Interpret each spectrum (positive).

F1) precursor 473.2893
79.054=72 "C6H7+"
81.034=100 "C5H5O+"
81.070=49 "C6H9+"
83.049=13 "C5H7O+"
83.086=31 "C6H11+"
91.054=66 "C7H7+"
93.070=66 "C7H9+"
95.049=50 "C6H7O+"
95.086=29 "C7H11+"
97.065=11 "C6H9O+"
105.070=52 "C8H9+"
107.049=14 "C7H7O+"
107.086=21 "C8H11+"
117.070=14 "C9H9+"
119.086=39 "C9H11+"
129.070=33 "C10H9+"
131.086=17 "C10H11+"
133.101=17 "C10H13+"
143.086=12 "C11H11+"
145.101=14 "C11H13+"
147.117=48 "C11H15+"
157.101=15 "C12H13+"
171.117=33 "C13H15+"
175.112=14 "C12H15O+"
193.122=32 "C12H17O2+"
207.138=25 "C13H19O2+"
447.347=17
473.291=74 "precursor"
The ion is C28H41O6+. Elutes at 622 s.

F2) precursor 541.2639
79.055=14 "C6H7+"
81.070=18 "C6H9+"
85.029=20 "C4H5O2+"
85.065=30 "C5H9O+"
93.070=20 "C7H9+"
95.086=18 "C7H11+"
105.070=15 "C8H9+"
107.086=21 "C8H11+"
109.101=22 "C8H13+"
119.086=20 "C9H11+"
121.101=39 "C9H13+"
125.096=14 "C8H13O+"
127.039=14 "C6H7O3+"
132.958=14
133.101=17 "C10H13+"
135.117=16 "C10H15+"
137.096=24 "C9H13O+"
145.101=15 "C11H13+"
149.096=30 "C10H13O+"
153.091=16 "C9H13O2+"
159.117=15 "C12H15+"
173.133=23 "C13H17+"
174.969=33
179.107=15 "C11H15O2+"
191.143=18 "C13H19O+"
257.190=20 "C18H25O+"
275.200=100 "C18H27O2+"
293.211=96 "C18H29O3+"
The ion is C27H41O11+. Elutes at 627 s.

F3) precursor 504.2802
79.054=10 "C6H7+"
81.070=43 "C6H9+"
83.086=6 "C6H11+"
91.054=18 "C7H7+"
93.070=100 "C7H9+"
95.049=6 "C6H7O+"
95.086=41 "C7H11+"
105.070=37 "C8H9+"
107.086=43 "C8H11+"
109.101=65 "C8H13+"
111.081=25 "C7H11O+"
119.086=30 "C9H11+"
121.101=24 "C9H13+"
123.117=14 "C9H15+"
133.101=23 "C10H13+"
135.117=50 "C10H15+"
147.117=49 "C11H15+"
149.132=4 "C11H17+"
161.132=17 "C12H17+"
163.149=5 "C12H19+"
175.148=6 "C13H19+"
203.179=41 "C15H23+"
221.191=5 "C15H25O+"
447.347=8
Likely formula C24H38O10 ([M+NH4]+, ion C24H42NO10+). Elutes at 628 s.

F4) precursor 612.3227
85.065=100 "C5H9O+"
97.028=34 "C5H5O2+"
127.039=15 "C6H7O3+"
181.086=44 "C10H13O3+"
229.107=11 "C11H17O5+"
247.118=47 "C11H19O6+"
303.049=6 "C15H11O7+"
304.053=6
313.164=4 "C16H25O6+"
Likely formula C27H46O14 ([M+NH4]+, ion C27H50NO14+). Elutes at 630 s.

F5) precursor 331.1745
70.066=5
81.034=19 "C5H5O+"
85.065=100 "C5H9O+"
88.076=7
97.029=48 "C5H5O2+"
99.044=5 "C5H7O2+"
106.086=6
109.029=14 "C6H5O2+"
127.039=45 "C6H7O3+"
229.107=23 "C11H17O5+"
The ion is C16H27O7+. Elutes at 632 s.

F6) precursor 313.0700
109.028=4 "C6H5O2+"
137.023=6 "C7H5O3+"
160.052=20 "C10H8O2+•"
177.070=6 "C14H9+"
181.065=16 "C13H9O+"
195.081=7 "C14H11O+"
205.065=34 "C15H9O+"
221.060=14 "C15H9O2+ (loss of C2H4O4)"
223.076=87 "C15H11O2+ (loss of C2H2O4)"
233.060=25 "C16H9O2+ (loss of CH4O4)"
234.068=4
249.055=23 "C16H9O3+ (loss of CH2O2 + H2O)"
251.070=100 "C16H11O3+ (loss of CH2O3)"
269.081=45 "C16H13O4+ (loss of CO2)"
277.049=18 "C17H9O4+ (loss of 2 H2O)"
295.060=52 "C17H11O5+ (loss of H2O)"
313.070=6 "precursor"
Likely formula C17H12O6 ([M+H]+, ion C17H13O6+). Elutes at 636 s.

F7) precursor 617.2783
85.065=3 "C5H9O+"
251.089=9 "C11H16NaO5+"
269.099=5 "C11H18NaO6+"
287.110=63 "C11H20NaO7+"
353.158=7 "C16H26NaO7+"
371.168=11 "C16H28NaO8+"
617.278=100 "precursor"
Likely formula C27H46O14 ([M+Na]+, ion C27H46NaO14+). Elutes at 639 s.

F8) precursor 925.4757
73.029=6 "C3H5O2+"
79.054=4 "C6H7+"
81.034=8 "C5H5O+"
81.070=7 "C6H9+"
85.029=16 "C4H5O2+"
91.039=7 "C3H7O3+"
91.054=6 "C7H7+"
93.070=8 "C7H9+"
95.085=4 "C7H11+"
97.028=13 "C5H5O2+"
101.023=5 "C4H5O3+"
105.070=5 "C8H9+"
107.086=4 "C8H11+"
119.085=6 "C9H11+"
121.101=4 "C9H13+"
127.039=5 "C6H7O3+"
133.101=3 "C10H13+"
147.117=3 "C11H15+"
185.042=3 "C6H10NaO5+"
243.084=5 "C9H16NaO6+"
347.095=6 "C12H20NaO10+"
405.138=8
469.204=7 "C21H34NaO10+"
535.286=4 "C27H44NaO9+"
631.256=8 "C27H44NaO15+"
697.342=10
763.423=5 "C39H64NaO13+"
925.475=100 "precursor"
Likely formula C45H74O18 ([M+Na]+, ion C45H74NaO18+). Elutes at 640 s.

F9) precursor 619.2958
81.034=23 "C5H5O+"
85.065=100 "C5H9O+"
97.028=15 "C5H5O2+"
99.044=7 "C5H7O2+"
109.028=22 "C6H5O2+"
127.039=73 "C6H7O3+"
181.086=11 "C10H13O3+"
211.096=8 "C11H15O4+"
247.117=5 "C11H19O6+"
271.117=39 "C13H19O6+"
447.347=5
The ion is C29H47O14+. Elutes at 659 s.

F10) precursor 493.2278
85.065=100 "C5H9O+"
97.029=41 "C5H5O2+"
99.044=8 "C5H7O2+"
109.029=8 "C6H5O2+"
127.039=24 "C6H7O3+"
145.050=4 "C6H9O4+"
181.086=49 "C10H13O3+"
184.073=6
229.107=6 "C11H17O5+"
247.118=17 "C11H19O6+"
447.348=5
The ion is C22H37O12+. Class: Saccharolipids. Elutes at 661 s.

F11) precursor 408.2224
81.034=24 "C5H5O+"
85.065=100 "C5H9O+"
97.029=5 "C5H5O2+"
99.044=6 "C5H7O2+"
109.028=23 "C6H5O2+"
127.039=56 "C6H7O3+"
271.117=65
313.164=7 "C16H25O6+ (loss of C2H9NO3)"
373.185=4 "C18H29O8+ (loss of H2O + NH3)"
Likely formula C18H30O9 ([M+NH4]+, ion C18H34NO9+). Elutes at 662 s.

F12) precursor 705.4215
79.054=20 "C6H7+"
81.034=23 "C5H5O+"
81.070=31 "C6H9+"
83.086=12 "C6H11+"
85.028=22 "C4H5O2+"
91.054=18 "C7H7+"
93.070=24 "C7H9+"
95.049=12 "C6H7O+"
95.086=23 "C7H11+"
97.028=16 "C5H5O2+"
105.070=17 "C8H9+"
107.086=22 "C8H11+"
109.101=15 "C8H13+"
119.086=19 "C9H11+"
121.101=16 "C9H13+"
131.086=21 "C10H11+"
133.101=15 "C10H13+"
135.117=12 "C10H15+"
145.101=17 "C11H13+"
147.117=14 "C11H15+"
157.101=14 "C12H13+"
159.117=14 "C12H15+"
171.117=12 "C13H15+"
261.221=13 "C18H29O+"
447.347=11 "C28H47O4+"
525.357=19 "C33H49O5+"
543.368=100 "C33H51O6+"
705.430=17
The ion is C39H61O11+. Elutes at 677 s.

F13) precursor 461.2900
79.054=56 "C6H7+"
81.034=32 "C5H5O+"
81.070=79 "C6H9+"
83.086=25 "C6H11+"
91.054=66 "C7H7+"
93.070=65 "C7H9+"
95.049=28 "C6H7O+"
95.086=46 "C7H11+"
105.070=54 "C8H9+"
107.086=35 "C8H11+"
109.101=27 "C8H13+"
117.070=40 "C9H9+"
119.086=44 "C9H11+"
121.101=29 "C9H13+"
129.070=41 "C10H9+"
131.086=58 "C10H11+"
133.101=27 "C10H13+"
143.086=37 "C11H11+"
145.101=31 "C11H13+"
155.086=27 "C12H11+"
157.101=27 "C12H13+"
159.117=29 "C12H15+"
171.117=24 "C13H15+"
351.232=50 "C24H31O2+"
369.242=51 "C24H33O3+ (loss of C3H8O3)"
443.280=63 "C27H39O5+ (loss of H2O)"
447.347=26
461.291=100 "precursor"
The ion is C27H41O6+. Elutes at 680 s.

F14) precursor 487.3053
79.054=100 "C6H7+"
81.034=12 "C5H5O+"
81.070=58 "C6H9+"
83.049=17 "C5H7O+"
91.054=77 "C7H7+"
93.070=88 "C7H9+"
95.049=37 "C6H7O+"
95.086=40 "C7H11+"
105.070=62 "C8H9+"
107.086=27 "C8H11+"
109.065=11 "C7H9O+"
117.070=17 "C9H9+"
119.086=41 "C9H11+"
121.101=11 "C9H13+"
123.081=14 "C8H11O+"
129.070=34 "C10H9+"
133.101=19 "C10H13+"
143.085=17 "C11H11+"
145.101=22 "C11H13+"
147.117=59 "C11H15+"
161.133=29 "C12H17+"
171.117=53 "C13H15+"
189.127=21 "C13H17O+"
207.138=43 "C13H19O2+"
225.149=22 "C13H21O3+"
295.060=11
447.347=16
487.305=56 "precursor"
The ion is C29H43O6+. Elutes at 683 s.

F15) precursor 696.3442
81.034=6 "C5H5O+"
85.065=26 "C5H9O+"
99.044=6 "C5H7O2+"
109.029=12 "C6H5O2+"
127.039=100 "C6H7O3+"
169.050=9 "C8H9O4+"
211.097=63 "C11H15O4+"
271.117=8 "C13H19O6+"
289.128=18 "C13H21O7+"
447.347=4 "C28H47O4+"
Likely formula C31H50O16 ([M+NH4]+, ion C31H54NO16+). Elutes at 687 s.

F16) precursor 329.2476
79.054=22 "C6H7+"
81.070=55 "C6H9+"
83.086=17 "C6H11+"
91.054=18 "C7H7+"
93.070=45 "C7H9+"
95.049=33 "C6H7O+"
95.086=48 "C7H11+"
96.995=27
97.065=15 "C6H9O+"
105.070=35 "C8H9+"
107.085=36 "C8H11+"
109.101=33 "C8H13+"
119.086=27 "C9H11+"
121.101=34 "C9H13+"
131.086=18 "C10H11+"
133.101=22 "C10H13+"
135.117=24 "C10H15+"
145.101=25 "C11H13+"
147.117=19 "C11H15+"
149.132=15 "C11H17+"
151.112=15 "C10H15O+"
157.101=16 "C12H13+"
159.117=23 "C12H15+"
161.133=20 "C12H17+"
173.133=18 "C13H17+"
293.228=15
311.235=34
329.248=100 "precursor"
The ion is C22H33O2+. Elutes at 691 s.

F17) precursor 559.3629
79.054=63 "C6H7+"
81.070=80 "C6H9+"
91.054=67 "C7H7+"
93.070=86 "C7H9+"
95.086=75 "C7H11+"
105.070=69 "C8H9+"
107.086=63 "C8H11+"
109.101=29 "C8H13+"
117.070=33 "C9H9+"
119.086=70 "C9H11+"
121.101=45 "C9H13+"
131.086=43 "C10H11+"
133.101=67 "C10H13+"
135.117=78 "C10H15+"
145.101=65 "C11H13+"
147.117=50 "C11H15+"
159.117=35 "C12H15+"
161.133=39 "C12H17+"
163.112=80 "C11H15O+"
227.128=100 "C12H19O4+"
241.195=39 "C18H25+"
259.206=67 "C18H27O+"
275.200=36 "C18H27O2+"
283.153=45 "C15H23O5+"
333.243=64 "C21H33O3+"
447.347=31 "C28H47O4+"
541.352=74 "C33H49O6+ (loss of H2O)"
559.366=39 "precursor"
The ion is C33H51O7+. Elutes at 694 s.

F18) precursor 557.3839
79.054=31 "C6H7+"
81.070=39 "C6H9+"
91.054=29 "C7H7+"
93.070=35 "C7H9+"
95.086=31 "C7H11+"
105.070=33 "C8H9+"
107.086=22 "C8H11+"
119.086=30 "C9H11+"
129.070=16 "C10H9+"
131.086=28 "C10H11+"
133.101=23 "C10H13+"
143.086=23 "C11H11+"
145.101=31 "C11H13+"
147.117=27 "C11H15+"
155.086=16 "C12H11+"
157.101=23 "C12H13+"
159.117=24 "C12H15+"
161.133=18 "C12H17+"
169.101=22 "C13H13+"
171.117=30 "C13H15+"
183.117=23 "C14H15+"
185.133=16 "C14H17+"
259.206=20 "C18H27O+"
447.327=30 "C31H43O2+"
465.337=30 "C31H45O3+ (loss of C3H8O3)"
483.348=19 "C31H47O4+ (loss of C3H6O2)"
539.374=100 "C34H51O5+ (loss of H2O)"
557.386=41 "precursor"
The ion is C34H53O6+. Elutes at 697 s.

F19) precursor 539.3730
79.054=24 "C6H7+"
81.070=30 "C6H9+"
91.054=25 "C7H7+"
93.070=24 "C7H9+"
95.086=21 "C7H11+"
105.070=26 "C8H9+"
107.086=14 "C8H11+"
109.101=14 "C8H13+"
117.070=12 "C9H9+"
119.086=22 "C9H11+"
129.070=15 "C10H9+"
131.086=19 "C10H11+"
133.101=17 "C10H13+"
143.086=16 "C11H11+"
145.101=21 "C11H13+"
147.117=12 "C11H15+"
155.086=14 "C12H11+"
157.102=12 "C12H13+"
169.101=16 "C13H13+"
171.117=23 "C13H15+"
181.101=13 "C14H13+"
183.117=15 "C14H15+"
195.117=14 "C15H15+"
197.133=13 "C15H17+"
209.133=11 "C16H17+"
447.326=30 "C31H43O2+ (loss of C3H8O3)"
521.363=15 "C34H49O4+ (loss of H2O)"
539.375=100 "precursor"
The ion is C34H51O5+. Possibly an in-source product of F18. Elutes at 699 s.

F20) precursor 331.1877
71.086=3 "C5H11+"
81.070=10 "C6H9+"
85.065=10 "C5H9O+"
91.054=7 "C7H7+"
93.070=2 "C7H9+"
95.085=10 "C7H11+"
97.028=7 "C5H5O2+"
105.070=3 "C8H9+"
109.101=6 "C8H13+"
119.085=5 "C9H11+"
123.117=2 "C9H15+"
127.039=35 "C6H7O3+"
133.101=3 "C10H13+"
145.101=5 "C11H13+"
211.097=5 "C11H15O4+"
313.177=58 "C18H26NaO3+ (loss of H2O)"
331.188=100 "precursor"
Likely formula C18H28O4 ([M+Na]+, ion C18H28NaO4+). Elutes at 717 s.

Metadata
Organism or sample type: Solanum lycopersicum
MS platform: Q Exactive
Study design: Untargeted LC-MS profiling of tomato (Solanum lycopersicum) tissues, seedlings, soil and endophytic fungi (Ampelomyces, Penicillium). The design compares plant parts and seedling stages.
Material: Seedling
Extract: methanol-water (1:1)
Time: 2 days post planting
Method: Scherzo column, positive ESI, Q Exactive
Study: Tomato Endophyte Positive Mode
